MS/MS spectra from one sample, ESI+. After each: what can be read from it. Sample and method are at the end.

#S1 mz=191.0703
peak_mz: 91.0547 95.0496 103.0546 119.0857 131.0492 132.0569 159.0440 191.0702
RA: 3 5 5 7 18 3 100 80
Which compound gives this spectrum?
Level 3: related to the [M+H-H2O]+ ion of Sinapyl alcohol, COc1cc(C=CCO)cc(OC)c1O, with -H2 (-2.0157 Da). Ion formula C11H11O3+. The formula is firmer than the structure. tR 400 s.
Fragment ions: 91.0547 = C7H7+; 95.0496 = C6H7O+; 103.0546 = C8H7+; 119.0857 = C9H11+; 131.0492 = C9H7O+; 159.0440 = C10H7O2+; 191.0702 = precursor

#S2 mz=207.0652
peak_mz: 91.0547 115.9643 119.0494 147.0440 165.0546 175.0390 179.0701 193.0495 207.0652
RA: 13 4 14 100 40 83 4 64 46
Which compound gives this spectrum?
The ion is C11H11O4+. Estimated probability 1.00. tR 419 s.
Fragment ions: 91.0547 = C7H7+; 119.0494 = C8H7O+; 147.0440 = C9H7O2+; 165.0546 = C9H9O3+; 175.0390 = C10H7O3+; 179.0701 = C10H11O3+; 193.0495 = C10H9O4+; 207.0652 = precursor

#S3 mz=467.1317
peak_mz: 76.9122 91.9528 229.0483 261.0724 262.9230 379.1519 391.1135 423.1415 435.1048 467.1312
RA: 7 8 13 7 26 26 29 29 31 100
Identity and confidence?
Ion C23H24NaO9+, likely [M+Na]+ of C23H24O9; structure open. Estimated probability 0.94. tR 398 s.
Fragment ions: 229.0483 = C11H10NaO4+; 379.1519 = C21H24NaO5+; 423.1415 = C22H24NaO7+; 435.1048 = C22H20NaO8+; 467.1312 = precursor

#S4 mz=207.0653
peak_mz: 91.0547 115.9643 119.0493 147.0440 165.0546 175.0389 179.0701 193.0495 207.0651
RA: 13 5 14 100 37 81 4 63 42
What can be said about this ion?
The ion is C11H11O4+. Estimated probability 1.00. tR 414 s.
Fragment ions: 91.0547 = C7H7+; 119.0493 = C8H7O+; 147.0440 = C9H7O2+; 165.0546 = C9H9O3+; 175.0389 = C10H7O3+; 179.0701 = C10H11O3+; 193.0495 = C10H9O4+; 207.0651 = precursor

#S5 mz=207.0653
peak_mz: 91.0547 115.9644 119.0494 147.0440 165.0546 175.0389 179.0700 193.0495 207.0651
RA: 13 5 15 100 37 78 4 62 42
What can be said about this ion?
The ion is C11H11O4+. Estimated probability 1.00. tR 409 s.
Fragment ions: 91.0547 = C7H7+; 119.0494 = C8H7O+; 147.0440 = C9H7O2+; 165.0546 = C9H9O3+; 175.0389 = C10H7O3+; 193.0495 = C10H9O4+; 207.0651 = precursor

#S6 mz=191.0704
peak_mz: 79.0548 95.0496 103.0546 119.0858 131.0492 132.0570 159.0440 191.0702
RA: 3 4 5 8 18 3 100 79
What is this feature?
Level 3: related to the [M+H-H2O]+ ion of Sinapyl alcohol, COc1cc(C=CCO)cc(OC)c1O, with -H2 (-2.0157 Da). That gives C11H11O3+. The link is tentative. tR 405 s.
Fragment ions: 79.0548 = C6H7+; 95.0496 = C6H7O+; 103.0546 = C8H7+; 119.0858 = C9H11+; 131.0492 = C9H7O+; 159.0440 = C10H7O2+; 191.0702 = precursor

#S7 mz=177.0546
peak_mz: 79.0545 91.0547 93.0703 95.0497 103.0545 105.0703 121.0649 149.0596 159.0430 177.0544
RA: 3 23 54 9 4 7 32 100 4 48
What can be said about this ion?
The ion is C10H9O3+. Class: Benzofurans. Estimated probability 1.00. tR 400 s.
Fragment ions: 91.0547 = C7H7+; 93.0703 = C7H9+; 95.0497 = C6H7O+; 105.0703 = C8H9+; 121.0649 = C8H9O+; 149.0596 = C9H9O2+; 177.0544 = precursor

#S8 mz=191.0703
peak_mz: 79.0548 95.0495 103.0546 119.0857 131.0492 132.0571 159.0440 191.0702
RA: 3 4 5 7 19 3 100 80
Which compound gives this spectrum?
Level 3: related to the [M+H-H2O]+ ion of Sinapyl alcohol, COc1cc(C=CCO)cc(OC)c1O, with -H2 (-2.0157 Da). That gives C11H11O3+. Treat the relationship as a lead only. tR 395 s.
Fragment ions: 79.0548 = C6H7+; 95.0495 = C6H7O+; 103.0546 = C8H7+; 119.0857 = C9H11+; 131.0492 = C9H7O+; 159.0440 = C10H7O2+; 191.0702 = precursor

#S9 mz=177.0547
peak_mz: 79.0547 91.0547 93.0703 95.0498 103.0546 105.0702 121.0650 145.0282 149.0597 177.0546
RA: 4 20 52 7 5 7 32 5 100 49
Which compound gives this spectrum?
The ion is C10H9O3+. Class: Benzofurans. Estimated probability 1.00. tR 421 s.
Fragment ions: 91.0547 = C7H7+; 93.0703 = C7H9+; 95.0498 = C6H7O+; 103.0546 = C8H7+; 105.0702 = C8H9+; 121.0650 = C8H9O+; 145.0282 = C9H5O2+; 149.0597 = C9H9O2+; 177.0546 = precursor

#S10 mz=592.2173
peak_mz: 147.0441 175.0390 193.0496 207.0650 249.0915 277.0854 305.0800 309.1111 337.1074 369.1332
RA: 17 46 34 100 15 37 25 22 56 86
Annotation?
No annotation. tR 394 s.

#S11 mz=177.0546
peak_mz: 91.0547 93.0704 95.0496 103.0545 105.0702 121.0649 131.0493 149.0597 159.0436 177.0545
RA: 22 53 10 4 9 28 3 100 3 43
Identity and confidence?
The ion is C10H9O3+. Class: Benzofurans. Estimated probability 1.00. tR 394 s.
Fragment ions: 91.0547 = C7H7+; 93.0704 = C7H9+; 95.0496 = C6H7O+; 105.0702 = C8H9+; 121.0649 = C8H9O+; 149.0597 = C9H9O2+; 177.0545 = precursor

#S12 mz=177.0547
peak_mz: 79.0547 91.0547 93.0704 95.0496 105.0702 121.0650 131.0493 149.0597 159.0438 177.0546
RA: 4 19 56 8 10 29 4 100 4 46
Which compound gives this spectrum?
The ion is C10H9O3+. Class: Benzofurans. Estimated probability 1.00. tR 415 s.
Fragment ions: 91.0547 = C7H7+; 93.0704 = C7H9+; 95.0496 = C6H7O+; 105.0702 = C8H9+; 121.0650 = C8H9O+; 149.0597 = C9H9O2+; 177.0546 = precursor

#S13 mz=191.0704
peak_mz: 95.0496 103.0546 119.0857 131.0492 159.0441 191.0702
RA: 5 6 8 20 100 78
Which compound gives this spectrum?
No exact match. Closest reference: Sinapyl alcohol, COc1cc(C=CCO)cc(OC)c1O ([M+H-H2O]+ 193.0859), shifted by -2.0157 (-H2). Ion formula C11H11O3+. Treat the relationship as a lead only. tR 416 s.
Fragment ions: 95.0496 = C6H7O+; 103.0546 = C8H7+; 119.0857 = C9H11+; 131.0492 = C9H7O+; 159.0441 = C10H7O2+; 191.0702 = precursor

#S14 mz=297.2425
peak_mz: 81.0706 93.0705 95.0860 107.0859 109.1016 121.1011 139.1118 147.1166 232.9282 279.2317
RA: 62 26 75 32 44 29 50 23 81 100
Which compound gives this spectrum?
The ion is C18H33O3+. Estimated probability 1.00. tR 414 s.
Fragment ions: 81.0706 = C6H9+; 93.0705 = C7H9+; 95.0860 = C7H11+; 107.0859 = C8H11+; 109.1016 = C8H13+; 121.1011 = C9H13+; 139.1118 = C9H15O+; 147.1166 = C11H15+; 279.2317 = C18H31O2+

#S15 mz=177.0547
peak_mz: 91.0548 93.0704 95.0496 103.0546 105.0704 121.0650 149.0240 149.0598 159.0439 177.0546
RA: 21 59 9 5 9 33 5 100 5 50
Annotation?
The ion is C10H9O3+. Class: Benzofurans. Estimated probability 1.00. tR 405 s.
Fragment ions: 91.0548 = C7H7+; 93.0704 = C7H9+; 95.0496 = C6H7O+; 103.0546 = C8H7+; 105.0704 = C8H9+; 121.0650 = C8H9O+; 149.0240 = C8H5O3+; 149.0598 = C9H9O2+; 159.0439 = C10H7O2+; 177.0546 = precursor

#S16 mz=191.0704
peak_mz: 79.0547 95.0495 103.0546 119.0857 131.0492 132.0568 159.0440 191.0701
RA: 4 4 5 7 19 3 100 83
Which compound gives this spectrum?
Level 3: related to the [M+H-H2O]+ ion of Sinapyl alcohol, COc1cc(C=CCO)cc(OC)c1O, with -H2 (-2.0157 Da). That gives C11H11O3+. The link is tentative. tR 421 s.
Fragment ions: 79.0547 = C6H7+; 95.0495 = C6H7O+; 103.0546 = C8H7+; 119.0857 = C9H11+; 131.0492 = C9H7O+; 159.0440 = C10H7O2+; 191.0701 = precursor

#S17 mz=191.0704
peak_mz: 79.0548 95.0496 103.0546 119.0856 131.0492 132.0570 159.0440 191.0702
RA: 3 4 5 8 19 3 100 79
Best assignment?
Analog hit: Sinapyl alcohol | COc1cc(C=CCO)cc(OC)c1O | [M+H-H2O]+ | delta -2.0157 | -H2. Ion formula C11H11O3+. The scaffold is a hypothesis. tR 410 s.
Fragment ions: 79.0548 = C6H7+; 95.0496 = C6H7O+; 103.0546 = C8H7+; 119.0856 = C9H11+; 131.0492 = C9H7O+; 159.0440 = C10H7O2+; 191.0702 = precursor

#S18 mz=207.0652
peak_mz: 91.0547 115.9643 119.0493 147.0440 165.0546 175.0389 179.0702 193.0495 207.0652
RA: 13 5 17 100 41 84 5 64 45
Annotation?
The ion is C11H11O4+. Estimated probability 1.00. tR 398 s.
Fragment ions: 91.0547 = C7H7+; 119.0493 = C8H7O+; 147.0440 = C9H7O2+; 165.0546 = C9H9O3+; 175.0389 = C10H7O3+; 179.0702 = C10H11O3+; 193.0495 = C10H9O4+; 207.0652 = precursor

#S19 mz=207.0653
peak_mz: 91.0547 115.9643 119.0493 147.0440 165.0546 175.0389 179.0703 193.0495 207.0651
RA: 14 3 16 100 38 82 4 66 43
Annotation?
The ion is C11H11O4+. Estimated probability 1.00. tR 403 s.
Fragment ions: 91.0547 = C7H7+; 119.0493 = C8H7O+; 147.0440 = C9H7O2+; 165.0546 = C9H9O3+; 175.0389 = C10H7O3+; 193.0495 = C10H9O4+; 207.0651 = precursor

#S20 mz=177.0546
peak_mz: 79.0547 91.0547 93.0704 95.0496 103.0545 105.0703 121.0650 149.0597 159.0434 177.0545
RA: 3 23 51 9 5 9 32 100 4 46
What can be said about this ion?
The ion is C10H9O3+. Class: Benzofurans. Estimated probability 1.00. tR 410 s.
Fragment ions: 91.0547 = C7H7+; 93.0704 = C7H9+; 95.0496 = C6H7O+; 103.0545 = C8H7+; 105.0703 = C8H9+; 121.0650 = C8H9O+; 149.0597 = C9H9O2+; 177.0545 = precursor

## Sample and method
Organism or sample type: Stachytarpheta cayennensis
Mass spectrometer: Q Exactive
Preparation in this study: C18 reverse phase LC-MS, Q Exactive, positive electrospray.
Sample metadata: latitude and longitude as deposited: 21.64 N, 158.05 W; material: plant; method: C18 reverse phase, positive mode, Q Exactive; extract: methanol-water (4:1)
Title: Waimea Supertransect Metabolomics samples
Tags: Hawaii, Waimea Supertransect, water (DOM), soil/sediment, insects, plant
Accession: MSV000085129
